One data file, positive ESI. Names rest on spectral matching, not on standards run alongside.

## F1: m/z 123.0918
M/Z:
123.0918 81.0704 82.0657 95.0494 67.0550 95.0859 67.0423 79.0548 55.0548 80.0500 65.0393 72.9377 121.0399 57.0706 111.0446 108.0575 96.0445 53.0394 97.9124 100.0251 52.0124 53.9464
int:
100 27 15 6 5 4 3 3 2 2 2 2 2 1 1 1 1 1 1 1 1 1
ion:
[C7H11N2+ precursor] [C6H9+ (CH2N2 lost)] [C5H8N+ (C2H3N lost)] - [C5H7+ (C2H4N2 lost)] - - [C6H7+ (CH4N2 lost)] [C4H7+ (C3H4N2 lost)] [C5H6N+ (C2H5N lost)] [C5H5+ (C2H6N2 lost)] - - [C4H9+ (C3H2N2 lost)] - - - - - - - -
Best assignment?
The ion is C7H11N2+. Retention 252 s.

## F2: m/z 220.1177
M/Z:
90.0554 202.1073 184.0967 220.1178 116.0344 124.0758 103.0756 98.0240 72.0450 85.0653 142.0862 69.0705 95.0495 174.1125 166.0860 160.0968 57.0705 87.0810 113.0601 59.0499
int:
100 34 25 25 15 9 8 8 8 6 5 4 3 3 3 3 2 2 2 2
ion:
[C3H8NO2+] [C9H16NO4+ (H2O lost)] [C9H14NO3+ (2 H2O lost)] [C9H18NO5+ precursor] [C4H6NO3+] [C7H10NO+ (C2H8O4 lost)] [C5H11O2+] [C4H4NO2+] [C3H6NO+] [C5H9O+] [C7H12NO2+ (C2H6O3 lost)] - - - - - - - - -
Best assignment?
Ion C9H18NO5+, likely [M+H]+ of C9H17NO5; structure open. Retention 256 s.
Structure candidates for C9H17NO5 [M+H]+, most likely first: pantothenic acid, CC(C)(CO)C(O)C(=O)NCCC(=O)O: 43%; other: 57%

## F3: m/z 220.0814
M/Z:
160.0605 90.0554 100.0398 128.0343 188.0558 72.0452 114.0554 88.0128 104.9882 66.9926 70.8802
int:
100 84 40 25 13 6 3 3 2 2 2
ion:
[C6H10NO4+ (C2H4O2 lost)] [C3H8NO2+] [C4H6NO2+] [C5H6NO3+ (C3H8O3 lost)] [C7H10NO5+ (CH4O lost)] [C3H6NO+] - - - - -
What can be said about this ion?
Ion C8H14NO6+, likely [M+H]+ of C8H13NO6; structure open. Retention 250 s.

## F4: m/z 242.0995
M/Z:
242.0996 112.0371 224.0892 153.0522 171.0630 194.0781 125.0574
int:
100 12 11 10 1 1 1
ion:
[C9H17NNaO5+ precursor] [C3H7NNaO2+] [C9H15NNaO4+ (H2O lost)] [C6H10NaO3+ (C3H7NO2 lost)] [C6H12NaO4+ (C3H5NO lost)] - -
Which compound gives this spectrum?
[M+Na]+, C9H17NO5, CC(C)(CO)C(O)C(=O)NCCC(=O)O, pantothenic acid [level 2]. Retention 256 s.

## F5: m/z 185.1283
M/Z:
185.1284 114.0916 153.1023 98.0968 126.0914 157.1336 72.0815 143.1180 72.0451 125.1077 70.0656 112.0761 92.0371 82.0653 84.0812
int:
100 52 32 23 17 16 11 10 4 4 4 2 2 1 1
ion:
[C9H17N2O2+ precursor] [C6H12NO+ (C3H5NO lost)] [C8H13N2O+ (CH4O lost)] [C6H12N+ (C3H5NO2 lost)] [C7H12NO+ (C2H5NO lost)] [C8H17N2O+ (CO lost)] [C4H10N+] [C7H15N2O+ (C2H2O lost)] [C3H6NO+] [C7H13N2+ (C2H4O2 lost)] [C4H8N+] [C6H10NO+ (C3H7NO lost)] - - -
Best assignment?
The ion is C9H17N2O2+. Retention 252 s.

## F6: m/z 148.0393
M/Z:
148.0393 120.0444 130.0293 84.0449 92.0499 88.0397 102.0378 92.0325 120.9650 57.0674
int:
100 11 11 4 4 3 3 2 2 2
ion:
[C8H6NO2+ precursor] [C7H6NO+ (CO lost)] - - [C6H6N+ (C2O2 lost)] - - - - -
Annotation?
The ion is C8H6NO2+. Retention 263 s.

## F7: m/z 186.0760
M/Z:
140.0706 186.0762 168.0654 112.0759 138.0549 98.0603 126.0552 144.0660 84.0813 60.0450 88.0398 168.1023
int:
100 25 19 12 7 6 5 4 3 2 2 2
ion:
[C7H10NO2+ (CH2O2 lost)] [C8H12NO4+ precursor] [C8H10NO3+ (H2O lost)] [C6H10NO+ (C2H2O3 lost)] [C7H8NO2+ (CH4O2 lost)] [C5H8NO+ (C3H4O3 lost)] [C6H8NO2+ (C2H4O2 lost)] - - - - -
Annotation?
The ion is C8H12NO4+. Retention 255 s.

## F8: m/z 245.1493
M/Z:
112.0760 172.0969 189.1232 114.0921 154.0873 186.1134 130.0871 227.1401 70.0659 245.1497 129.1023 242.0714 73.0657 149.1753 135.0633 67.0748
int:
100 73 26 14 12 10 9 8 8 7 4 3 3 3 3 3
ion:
[C6H10NO+] [C8H14NO3+ (C3H7NO lost)] [C8H17N2O3+ (C3H4O lost)] [C6H12NO+] [C8H12NO2+ (C3H9NO2 lost)] [C9H16NO3+ (C2H5NO lost)] [C6H12NO2+] [C11H19N2O3+ (H2O lost)] [C4H8N+] [C11H21N2O4+ precursor] - - - - - -
Annotation?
Ion C11H21N2O4+, likely [M+H]+ of C11H20N2O4; structure open. Class: Carboxylic acids and derivatives. Retention 254 s.

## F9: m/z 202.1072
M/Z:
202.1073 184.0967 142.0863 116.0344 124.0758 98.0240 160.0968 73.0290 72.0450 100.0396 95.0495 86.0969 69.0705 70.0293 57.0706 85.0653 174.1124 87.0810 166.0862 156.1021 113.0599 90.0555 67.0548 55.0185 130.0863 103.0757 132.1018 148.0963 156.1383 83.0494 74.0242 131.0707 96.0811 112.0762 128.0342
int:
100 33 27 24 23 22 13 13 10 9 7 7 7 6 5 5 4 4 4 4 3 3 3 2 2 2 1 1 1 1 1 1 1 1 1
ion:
[C9H16NO4+ precursor] [C9H14NO3+ (H2O lost)] [C7H12NO2+ (C2H4O2 lost)] [C4H6NO3+ (C5H10O lost)] [C7H10NO+ (C2H6O3 lost)] [C4H4NO2+] [C7H14NO3+ (C2H2O lost)] [C3H5O2+] [C3H6NO+] [C4H6NO2+] [C6H7O+] [C5H12N+] [C5H9+] [C3H4NO+] [C4H9+] [C5H9O+] [C8H16NO3+ (CO lost)] [C5H11O+] [C9H12NO2+ (2 H2O lost)] [C8H14NO2+ (CH2O2 lost)] [C6H9O2+ (C3H7NO2 lost)] [C3H8NO2+] [C5H7+] [C3H3O+] [C6H12NO2+ (C3H4O2 lost)] [C5H11O2+ (C4H5NO2 lost)] [C6H14NO2+ (C3H2O2 lost)] - - - - - - - -
Best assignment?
The ion is C9H16NO4+. Class: Organooxygen compounds. Retention 256 s.

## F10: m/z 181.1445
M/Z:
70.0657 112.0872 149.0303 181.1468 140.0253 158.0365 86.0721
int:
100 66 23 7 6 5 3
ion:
[C4H8N+] [C5H10N3+ (C4H7N lost)] - [C9H17N4+ precursor] - - -
Which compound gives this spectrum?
Ion C9H17N4+, likely [M+H]+ of C9H16N4; structure open. Retention 255 s.

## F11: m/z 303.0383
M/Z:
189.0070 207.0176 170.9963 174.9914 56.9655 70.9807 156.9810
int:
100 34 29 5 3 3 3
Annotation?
Not annotated. Retention 249 s.

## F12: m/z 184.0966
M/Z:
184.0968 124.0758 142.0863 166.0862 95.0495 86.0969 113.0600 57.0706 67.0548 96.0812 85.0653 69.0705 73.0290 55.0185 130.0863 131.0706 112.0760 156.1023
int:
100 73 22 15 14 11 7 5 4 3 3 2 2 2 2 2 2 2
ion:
[C9H14NO3+ precursor] [C7H10NO+ (C2H4O2 lost)] [C7H12NO2+ (C2H2O lost)] [C9H12NO2+ (H2O lost)] [C6H7O+ (C3H7NO2 lost)] [C5H12N+ (C4H2O3 lost)] [C6H9O2+ (C3H5NO lost)] [C4H9+] [C5H7+] [C6H10N+ (C3H4O3 lost)] [C5H9O+ (C4H5NO2 lost)] - - - - - - -
Which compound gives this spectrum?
The ion is C9H14NO3+. May be an in-source fragment of F9. Retention 256 s.

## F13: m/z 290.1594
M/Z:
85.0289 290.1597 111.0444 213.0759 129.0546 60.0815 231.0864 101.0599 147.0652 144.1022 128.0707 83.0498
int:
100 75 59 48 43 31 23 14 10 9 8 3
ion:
[C4H5O2+] [C13H24NO6+ precursor] [C6H7O2+] [C10H13O5+ (C3H11NO lost)] [C6H9O3+] [C3H10N+] [C10H15O6+ (C3H9N lost)] [C5H9O2+] - [C7H14NO2+] - [C5H7O+]
Best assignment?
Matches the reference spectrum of CAR 6:1;O2: C13H23NO6, ion [M+H]+. Retention 253 s.

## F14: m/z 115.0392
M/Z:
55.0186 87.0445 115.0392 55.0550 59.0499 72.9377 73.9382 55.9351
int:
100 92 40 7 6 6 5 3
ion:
[C3H3O+ (C2H4O2 lost)] [C4H7O2+ (CO lost)] [C5H7O3+ precursor] - [C3H7O+ (C2O2 lost)] - - -
Identity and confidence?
The ion is C5H7O3+. Retention 248 s.
Structure candidates for C5H8O4 [M+H-H2O]+, most likely first: Glutaric acid, O=C(O)CCCC(=O)O: 18%; 4-Methoxy-4-oxobutanoic acid, COC(=O)CCC(=O)O: 5%; other: 77%

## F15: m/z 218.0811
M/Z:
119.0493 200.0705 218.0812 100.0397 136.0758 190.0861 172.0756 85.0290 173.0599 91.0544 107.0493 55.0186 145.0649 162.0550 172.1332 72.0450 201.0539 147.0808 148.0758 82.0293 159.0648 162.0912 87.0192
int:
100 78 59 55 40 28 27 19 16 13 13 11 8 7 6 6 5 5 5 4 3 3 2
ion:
[C8H7O+ (C4H5NO2 lost)] [C12H10NO2+ (H2O lost)] [C12H12NO3+ precursor] [C4H6NO2+] [C8H10NO+ (C4H2O2 lost)] [C11H12NO2+ (CO lost)] [C11H10NO+ (CH2O2 lost)] [C4H5O2+] [C11H9O2+ (CH3NO lost)] [C7H7+] [C7H7O+] [C3H3O+] [C10H9O+ (C2H3NO2 lost)] [C9H8NO2+ (C3H4O lost)] - [C3H6NO+] - [C10H11O+ (C2HNO2 lost)] [C9H10NO+ (C3H2O2 lost)] - - - -
Identity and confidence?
The ion is C12H12NO3+. Retention 255 s.

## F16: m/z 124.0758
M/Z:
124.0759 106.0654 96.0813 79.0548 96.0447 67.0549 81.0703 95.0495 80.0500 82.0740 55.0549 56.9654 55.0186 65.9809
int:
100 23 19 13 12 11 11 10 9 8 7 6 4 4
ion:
[C7H10NO+ precursor] [C7H8N+ (H2O lost)] [C6H10N+ (CO lost)] [C6H7+ (CH3NO lost)] [C5H6NO+ (C2H4 lost)] [C5H7+ (C2H3NO lost)] [C6H9+ (HNCO lost)] [C6H7O+ (CH3N lost)] [C5H6N+ (C2H4O lost)] - [C4H7+ (C3H3NO lost)] - [C3H3O+ (C4H7N lost)] -
Best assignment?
The ion is C7H10NO+. Co-elutes with F12, which gives this ion as a fragment: possibly formed in the source. Retention 258 s.

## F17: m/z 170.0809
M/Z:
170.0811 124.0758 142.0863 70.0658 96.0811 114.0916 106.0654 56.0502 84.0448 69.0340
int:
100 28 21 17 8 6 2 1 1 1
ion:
[C8H12NO3+ precursor] [C7H10NO+ (CH2O2 lost)] [C7H12NO2+ (CO lost)] [C4H8N+] [C6H10N+ (C2H2O3 lost)] [C6H12NO+ (C2O2 lost)] [C7H8N+ (CH2O2 + H2O lost)] [C3H6N+] - -
Best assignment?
The ion is C8H12NO3+. Retention 256 s.
Structure candidates for C8H11NO3 [M+H]+, most likely first: CC1OC(=O)C2CCCN2C1=O: 13%; other: 87%

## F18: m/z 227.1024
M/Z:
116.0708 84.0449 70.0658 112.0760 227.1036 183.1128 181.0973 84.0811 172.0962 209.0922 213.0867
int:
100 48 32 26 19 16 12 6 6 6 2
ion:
[C5H10NO2+] [C4H6NO+] [C4H8N+ pyrrolinium (proline/pyrrolidine immonium)] - [C10H15N2O4+ precursor] - [C9H13N2O2+ (CH2O2 lost)] [C5H10N+] - [C10H13N2O3+ (H2O lost)] -
Best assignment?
[M+H]+ of PyroGlu-Pro (C10H14N2O4); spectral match. O=C1CCC(C(=O)N2CCCC2C(=O)O)N1. Retention 254 s.

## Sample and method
Organism: Caenorhabditis elegans
Acquired on: Q Exactive HF
Method: MS2 acquisition: top5
Material: worm body (endo-metabolome)
Genotype: wild type (N2)
Project: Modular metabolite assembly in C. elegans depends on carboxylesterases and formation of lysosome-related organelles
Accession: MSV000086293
